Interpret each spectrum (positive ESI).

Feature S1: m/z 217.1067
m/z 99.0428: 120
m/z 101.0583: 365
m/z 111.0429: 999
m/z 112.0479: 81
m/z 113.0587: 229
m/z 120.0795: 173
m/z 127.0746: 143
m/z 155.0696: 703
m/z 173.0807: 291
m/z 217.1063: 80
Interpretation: Level 4: C9H14N4O | [M+Na]+. Retention 3.9 min.

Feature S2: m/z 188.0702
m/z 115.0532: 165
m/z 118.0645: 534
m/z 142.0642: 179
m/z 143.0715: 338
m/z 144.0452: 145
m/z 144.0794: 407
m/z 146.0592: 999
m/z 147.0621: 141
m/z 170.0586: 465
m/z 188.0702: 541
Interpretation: Composition C11H10NO2+; not identified further. Retention 4.7 min.
Annotated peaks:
  188.0702 C11H10NO2+ (precursor)
  170.0586 C11H8NO+ loss of H2O
  146.0592 C9H8NO+ loss of C2H2O
  144.0794 C10H10N+ loss of CO2
  144.0452 C9H6NO+ loss of C2H4O
  142.0642 C10H8N+ loss of CH2O2
  118.0645 C8H8N+ loss of C3H2O2
  115.0532 C9H7+ loss of C2H3NO2

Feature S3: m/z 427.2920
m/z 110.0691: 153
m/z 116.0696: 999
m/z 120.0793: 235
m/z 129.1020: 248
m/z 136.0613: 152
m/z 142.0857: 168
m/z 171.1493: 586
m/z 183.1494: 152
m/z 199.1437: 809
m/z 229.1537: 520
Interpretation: C21H39N4O5+; most likely C21H38N4O5 as [M+H]+. No structure assigned. Retention 4.9 min.
Annotated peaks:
  229.1537 C11H21N2O3+ loss of C10H18N2O2
  199.1437 C10H19N2O2+
  183.1494 C10H19N2O+
  171.1493 C9H19N2O+
  142.0857 C7H12NO2+
  136.0613 C4H10NO4+
  129.1020 C6H13N2O+
  116.0696 C5H10NO2+
  110.0691 C5H8N3+

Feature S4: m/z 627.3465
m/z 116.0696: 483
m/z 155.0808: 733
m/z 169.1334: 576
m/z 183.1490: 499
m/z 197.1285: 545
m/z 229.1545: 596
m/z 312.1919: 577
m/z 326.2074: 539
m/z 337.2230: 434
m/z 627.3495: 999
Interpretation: C32H47N6O7+; most likely C32H46N6O7 as [M+H]+. No structure assigned. Retention 5.4 min.
Annotated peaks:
  627.3495 C32H47N6O7+ (precursor)
  229.1545 C11H21N2O3+
  197.1285 C10H17N2O2+
  183.1490 C10H19N2O+
  169.1334 C9H17N2O+
  155.0808 C7H11N2O2+
  116.0696 C5H10NO2+
Possible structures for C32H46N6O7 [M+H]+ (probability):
  Isoleucine, L-prolyl-phenylalanyl-prolylglycyl-prolyl-, CCC(C)C(NC(=O)C1CCCN1C(=O)CNC(=O)C1CCCN1C(=O)C(Cc1ccccc1)NC(=O)C1CCCN1)C(=O)O: 0.20
  CC(C)CC(NC(=O)C1CCCN1C(=O)CNC(=O)C1CCCN1C(=O)C(N)Cc1ccccc1)C(=O)N1CCCC1C(=O)O (in silico): 0.04
  other: 0.76

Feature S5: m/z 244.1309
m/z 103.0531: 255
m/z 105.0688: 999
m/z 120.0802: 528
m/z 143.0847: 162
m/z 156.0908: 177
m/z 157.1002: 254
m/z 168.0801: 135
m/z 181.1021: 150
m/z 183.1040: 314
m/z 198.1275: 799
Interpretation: Composition C15H18NO2+; not identified further. Retention 5.5 min.
Annotated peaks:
  198.1275 C14H16N+ loss of CH2O2
  181.1021 C14H13+ loss of CH5NO2
  168.0801 C12H10N+ loss of C3H8O2
  157.1002 C12H13+ loss of C3H5NO2
  143.0847 C11H11+ loss of C4H7NO2
  105.0688 C8H9+ loss of C7H9NO2
  103.0531 C8H7+ loss of C7H11NO2

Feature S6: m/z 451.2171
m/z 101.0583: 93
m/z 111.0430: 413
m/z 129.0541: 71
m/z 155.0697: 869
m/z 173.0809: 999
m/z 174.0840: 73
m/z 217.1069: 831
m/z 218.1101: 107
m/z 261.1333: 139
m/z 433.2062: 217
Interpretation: C20H35O11+; most likely C20H34O11 as [M+H]+. No structure assigned. Class: Carboxylic acids and derivatives. Retention 6.0 min.
Annotated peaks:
  433.2062 C20H33O10+ loss of H2O
  261.1333 C12H21O6+ loss of C8H14O5
  217.1069 C10H17O5+
  173.0809 C8H13O4+
  155.0697 C8H11O3+
  129.0541 C6H9O3+
  111.0430 C6H7O2+
  101.0583 C5H9O2+
Possible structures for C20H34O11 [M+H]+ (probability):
  O=C(O)CCCCC(=O)OCCOCCOC(=O)CCCCC(=O)OCCOCCO (in silico): 0.08
  O=C(CCCCC(=O)OCCOCCOC(=O)CCCCC(=O)OCCO)OCCO (in silico): 0.06
  other: 0.86

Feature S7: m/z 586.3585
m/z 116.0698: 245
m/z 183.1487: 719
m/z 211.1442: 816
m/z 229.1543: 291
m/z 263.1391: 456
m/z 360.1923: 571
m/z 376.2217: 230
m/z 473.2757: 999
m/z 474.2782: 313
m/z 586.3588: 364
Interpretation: C31H48N5O6+; most likely C31H47N5O6 as [M+H]+. No structure assigned. Class: Polypeptides. Retention 6.1 min.
Annotated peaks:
  586.3588 C31H48N5O6+ (precursor)
  360.1923 C19H26N3O4+
  229.1543 C11H21N2O3+
  211.1442 C11H19N2O2+
  183.1487 C10H19N2O+
  116.0698 C5H10NO2+

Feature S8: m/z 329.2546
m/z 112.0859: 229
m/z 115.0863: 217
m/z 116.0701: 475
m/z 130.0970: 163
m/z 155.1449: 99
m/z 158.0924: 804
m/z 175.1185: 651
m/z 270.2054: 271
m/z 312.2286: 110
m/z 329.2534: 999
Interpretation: Level 3: C16H32N4O3 | [M+H]+ | C10:0 N-Acyl Arginine or isomer | CCCCCCCCCC(=O)NC(CCCN=C(N)N)C(=O)O. Retention 7.0 min.
Annotated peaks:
  329.2534 C16H33N4O3+ (precursor)
  312.2286 C16H30N3O3+ loss of NH3
  270.2054 C15H28NO3+ loss of CH5N3
  175.1185 C6H15N4O2+ loss of C10H18O
  158.0924 C6H12N3O2+ loss of C10H21NO
  130.0970 C5H12N3O+ loss of C11H21NO2
  116.0701 C5H10NO2+
  115.0863 C5H11N2O+
  112.0859 C5H10N3+

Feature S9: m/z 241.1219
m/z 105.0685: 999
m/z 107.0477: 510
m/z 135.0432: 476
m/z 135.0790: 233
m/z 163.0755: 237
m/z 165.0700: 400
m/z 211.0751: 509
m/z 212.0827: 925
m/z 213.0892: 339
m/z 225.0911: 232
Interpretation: Tentative composition C16H17O2+. Possibly formed in the source. Retention 8.2 min.
Annotated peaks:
  225.0911 C15H13O2+ loss of CH4
  213.0892 C14H13O2+ loss of C2H4
  211.0751 C14H11O2+ loss of C2H6
  165.0700 C13H9+ loss of C3H8O2
  163.0755 C10H11O2+ loss of C6H6
  135.0790 C9H11O+ loss of C7H6O
  135.0432 C8H7O2+ loss of C8H10
  107.0477 C7H7O+ loss of C9H10O
  105.0685 C8H9+ loss of C8H8O2

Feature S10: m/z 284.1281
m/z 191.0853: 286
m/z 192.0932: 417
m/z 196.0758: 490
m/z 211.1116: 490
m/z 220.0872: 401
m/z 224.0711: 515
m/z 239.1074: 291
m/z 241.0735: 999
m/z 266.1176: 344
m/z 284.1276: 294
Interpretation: Formula only (level 4): C17H17NO3, [M+H]+. Retention 10.1 min.
Annotated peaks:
  284.1276 C17H18NO3+ (precursor)
  266.1176 C17H16NO2+ loss of H2O
  239.1074 C16H15O2+ loss of CH3NO
  224.0711 C14H10NO2+ loss of C3H8O
  211.1116 C15H15O+ loss of C2H3NO2
  196.0758 C13H10NO+ loss of C4H8O2
  191.0853 C15H11+ loss of C2H7NO3

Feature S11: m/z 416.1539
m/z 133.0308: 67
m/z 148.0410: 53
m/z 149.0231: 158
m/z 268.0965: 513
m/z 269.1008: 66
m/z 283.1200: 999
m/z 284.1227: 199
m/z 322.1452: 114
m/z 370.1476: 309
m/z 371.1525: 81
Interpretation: C22H26NO5S+; most likely C22H25NO5S as [M+H]+. No structure assigned. Retention 10.2 min.
Annotated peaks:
  370.1476 C21H24NO3S+ loss of CH2O2
  149.0231 C8H5O3+
  148.0410 C5H10NO2S+
  133.0308 C5H9O2S+

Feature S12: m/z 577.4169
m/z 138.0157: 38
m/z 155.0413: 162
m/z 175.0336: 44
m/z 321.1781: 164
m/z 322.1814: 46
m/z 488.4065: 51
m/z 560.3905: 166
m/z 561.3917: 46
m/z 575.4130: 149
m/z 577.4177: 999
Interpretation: C31H58N2NaO6+; most likely C31H58N2O6 as [M+Na]+. No structure assigned. Retention 14.9 min.
Annotated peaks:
  577.4177 C31H58N2NaO6+ (precursor)
  560.3905 C31H55NNaO6+ loss of NH3
  321.1781 C15H26N2NaO4+
  155.0413 C4H8N2NaO3+
  138.0157 C4H5NNaO3+

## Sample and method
Source: Photorhabdus or Xenorhabdus
Instrument: impact
Preparation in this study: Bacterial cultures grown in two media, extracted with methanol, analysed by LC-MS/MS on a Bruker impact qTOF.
Extract: methanol
Method: Bruker impact qTOF LC-MS/MS
Material: bacterial culture extract
Study: PhotoXeno Thai screen
